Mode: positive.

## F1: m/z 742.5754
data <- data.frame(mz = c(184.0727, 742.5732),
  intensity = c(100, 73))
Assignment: Likely formula C42H80NO7P ([M+H]+, ion C42H81NO7P+). Estimated probability 0.97. RT = 62.0 min.
Peak formulas, by exact mass: 742.5732: precursor; 184.0727: C5H15NO4P+

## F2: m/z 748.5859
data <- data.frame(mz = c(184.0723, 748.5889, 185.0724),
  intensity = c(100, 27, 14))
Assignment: Likely formula C41H82NO8P ([M+H]+, ion C41H83NO8P+). Estimated probability 0.92. RT = 62.3 min.
Peak formulas, by exact mass: 748.5889: precursor; 184.0723: C5H15NO4P+

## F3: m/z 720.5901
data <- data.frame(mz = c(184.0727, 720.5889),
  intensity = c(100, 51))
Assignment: Lipid PC O-32:0 (C40H82NO7P, [M+H]+); chains and positions are not fixed. Estimated probability 0.93. RT = 62.5 min.
Peak formulas, by exact mass: 720.5889: precursor; 184.0727: C5H15NO4P+

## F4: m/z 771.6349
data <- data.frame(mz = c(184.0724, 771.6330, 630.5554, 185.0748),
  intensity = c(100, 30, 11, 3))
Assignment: Lipid: SM 39:2;O2 (C44H87N2O6P, [M+H]+). RT = 62.6 min.
Peak formulas, by exact mass: 771.6330: precursor; 630.5554: C37H77NO4P+; 184.0724: C5H15NO4P+

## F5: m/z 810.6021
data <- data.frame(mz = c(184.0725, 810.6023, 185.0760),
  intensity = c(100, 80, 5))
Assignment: Likely formula C46H84NO8P ([M+H]+, ion C46H85NO8P+). Estimated probability 0.94. RT = 62.6 min.
Peak formulas, by exact mass: 810.6023: precursor; 184.0725: C5H15NO4P+

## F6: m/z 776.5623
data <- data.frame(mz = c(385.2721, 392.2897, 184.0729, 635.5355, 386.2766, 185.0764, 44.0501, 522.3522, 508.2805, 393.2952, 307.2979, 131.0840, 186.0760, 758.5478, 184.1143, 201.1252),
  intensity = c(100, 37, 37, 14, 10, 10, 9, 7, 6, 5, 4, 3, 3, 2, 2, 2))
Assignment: The ion is C45H79NO7P+. Likely class: Glycerophospholipids. Estimated probability 1.00. RT = 62.6 min.
Peak formulas, by exact mass: 522.3522: C26H53NO7P+; 508.2805: C27H43NO6P+; 392.2897: C20H43NO4P+; 184.0729: C5H15NO4P+; 44.0501: C2H6N+

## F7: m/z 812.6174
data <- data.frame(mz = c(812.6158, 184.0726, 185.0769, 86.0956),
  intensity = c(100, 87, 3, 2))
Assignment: Likely formula C46H86NO8P ([M+H]+, ion C46H87NO8P+). Estimated probability 1.00. RT = 62.7 min.
Peak formulas, by exact mass: 812.6158: precursor; 184.0726: C5H15NO4P+

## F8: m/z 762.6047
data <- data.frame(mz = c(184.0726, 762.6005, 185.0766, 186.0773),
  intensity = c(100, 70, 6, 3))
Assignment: phosphatidylcholine; PC 34:0; C42H84NO8P; [M+H]+. Sum composition; the individual chains are not resolved. RT = 63.0 min.
Peak formulas, by exact mass: 762.6005: precursor; 184.0726: C5H15NO4P+

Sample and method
Organism or sample type: Homo sapiens
MS platform: 6545 Q-TOF LC/MS
Study: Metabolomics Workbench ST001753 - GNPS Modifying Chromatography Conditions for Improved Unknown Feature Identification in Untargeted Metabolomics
Tags: GNPS
Accession: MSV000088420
